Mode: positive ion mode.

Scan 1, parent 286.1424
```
286.1445  999 precursor
201.0547  758 C12H9O3+
115.0544  193 C9H7+
135.0434  143
143.0480  135
171.0430  116
173.0607  65 C11H9O2+
```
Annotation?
Neutral formula C17H19NO3 ([M+H]+); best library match Piperine, SMILES O=C(C=CC=Cc1ccc2c(c1)OCO2)N1CCCCC1. (Alkaloids and derivatives). RT = 40 s

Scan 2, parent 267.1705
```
98.9853  999 H4O4P+
267.1730  359 precursor
155.0466  282 C4H12O4P+
211.1109  238 C8H20O4P+
80.9746  61 H2O3P+
```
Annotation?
Tributyl phosphate, CCCCOP(=O)(OCCCC)OCCCC; C12H27O4P, [M+H]+. No standard was run. Class: Organic phosphoric acids and derivatives. (p = 0.92). RT = 71 s.
Possible structures for C12H27O4P [M+H]+ (probability): Tributyl phosphate, CCCCOP(=O)(OCCCC)OCCCC: 0.92; something else: 0.08

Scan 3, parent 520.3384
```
520.3392  999 precursor
184.0739  785 C5H15NO4P+
502.3297  435 C26H49NO6P+
104.1084  204
125.0005  76 C2H6O4P+
337.2739  53 C21H37O3+
86.0981  48
518.6771  45
258.1107  37 C8H21NO6P+
```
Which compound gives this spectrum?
[M+H]+ of LPC 18:2, C26H50NO7P (rule-based lipid annotation). The chain is known only by its carbons and double bonds. RT = 81 s

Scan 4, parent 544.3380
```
544.3375  999 precursor
184.0735  371 C5H15NO4P+
526.3284  153 C28H49NO6P+
104.1079  86 C5H14NO+
124.9995  22 C2H6O4P+
86.0976  18 C5H12N+
```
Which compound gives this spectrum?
Lipid: LPC 20:4 (C28H50NO7P, [M+H]+). The chain is known only by its carbons and double bonds. RT = 82 s

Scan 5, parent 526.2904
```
526.2942  999 precursor
467.2734  540
385.2747  305 C25H37O3+
327.2030  204
508.2811  140 C27H43NO6P+
509.4063  71
133.0841  68
425.1519  58
104.1077  56
89.0615  51
423.2475  46
509.3707  39
466.1840  32
177.1134  32
161.0206  31 C2H10O6P+
405.9488  30
354.2798  28
491.3677  25
425.1711  24 C21H30O7P+
287.2572  23 C17H35O3+
171.1089  22
```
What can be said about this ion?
Fragments are those of a lysophosphatidylethanolamine. Mass fits LPE 22:6, C27H44NO7P, as [M+H]+. RT = 89 s

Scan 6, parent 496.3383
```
496.3382  999 precursor
184.0739  851 C5H15NO4P+
478.3290  575 C24H49NO6P+
104.1084  268
313.2745  118 C19H37O3+
125.0007  102 C2H6O4P+
86.0981  68
494.7527  68
258.1108  52 C8H21NO6P+
419.2539  49
166.0631  43 C5H13NO3P+
```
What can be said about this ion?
lysophosphatidylcholine; LPC 16:0; C24H50NO7P; [M+H]+. RT = 102 s

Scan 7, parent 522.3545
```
522.3531  999 precursor
184.0739  545 C5H15NO4P+
504.3437  260 C26H51NO6P+
104.1083  137 C5H14NO+
339.2888  42 C21H39O3+
125.0006  41 C2H6O4P+
520.6800  31
86.0981  28
```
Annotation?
lysophosphatidylcholine; LPC 18:1; C26H52NO7P; [M+H]+. RT = 112 s

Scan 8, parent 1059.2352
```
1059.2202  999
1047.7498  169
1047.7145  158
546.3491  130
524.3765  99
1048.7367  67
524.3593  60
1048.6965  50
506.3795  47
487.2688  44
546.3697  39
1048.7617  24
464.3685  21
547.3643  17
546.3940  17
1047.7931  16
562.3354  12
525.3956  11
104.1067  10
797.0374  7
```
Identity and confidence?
No annotation. RT = 149 s

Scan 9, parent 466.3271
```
466.3282  999 precursor
294.3150  356 C20H40N+
312.3266  151 C20H42NO+
448.3172  133 C23H47NO5P+
431.3509  38
392.2946  37 C20H43NO4P+
403.3542  24
423.2863  19 C21H44O6P+
```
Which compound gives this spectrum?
C23H49NO6P+; most likely C23H48NO6P as [M+H]+. No structure assigned. Class: Glycerophospholipids. (p = 0.98). RT = 177 s

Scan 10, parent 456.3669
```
439.3422  999 C26H47O5+
351.3264  593 C23H43O2+
456.3687  426 precursor
333.3154  382 C23H41O+
315.3037  168 C23H39+
361.3078  162
421.3305  82 C26H45O4+
395.3527  78 C25H47O3+
379.3199  75 C24H43O3+
317.3221  73 C23H41+
377.3367  50
335.3343  46
127.0757  43 C7H11O2+
```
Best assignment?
C26H50NO5+; most likely C26H46O5 as [M+NH4]+. No structure assigned. Class: Fatty Acyls. (p = 0.99). RT = 244 s.
Possible structures for C26H46O5 [M+NH4]+ (probability): CCCCCCCCCCCCCCCCCC=C1CC(CO)(COC(C)=O)OC1=O: 0.46; something else: 0.54

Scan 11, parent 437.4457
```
100.1128  999 C6H14N+
437.4466  365 precursor
377.2927  155
83.0871  70
```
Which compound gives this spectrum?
C28H57N2O+; most likely C28H56N2O as [M+H]+. No structure assigned. (p = 0.95). RT = 275 s

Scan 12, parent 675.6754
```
338.3427  999 C22H44NO+
675.6765  266 precursor
321.3158  128 C22H41O+
303.3048  61 C22H39+
```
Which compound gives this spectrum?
The ion is C44H87N2O2+. Class: Fatty Acyls. (p = 0.98). RT = 276 s

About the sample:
Source: Homo sapiens
Study design: Plasma from patients with treatment-resistant depression undergoing electroconvulsive therapy was profiled by untargeted LC-MS. Samples were taken before the first ECT treatment and about 3 weeks later, before the tenth treatment, to look for biomarkers of treatment response.
Treatment: electroconvulsive therapy
Time: about 3 weeks, before tenth ECT
Clinical group: treatment-resistant depression
Method: QTOF positive mode
Material: blood plasma
Data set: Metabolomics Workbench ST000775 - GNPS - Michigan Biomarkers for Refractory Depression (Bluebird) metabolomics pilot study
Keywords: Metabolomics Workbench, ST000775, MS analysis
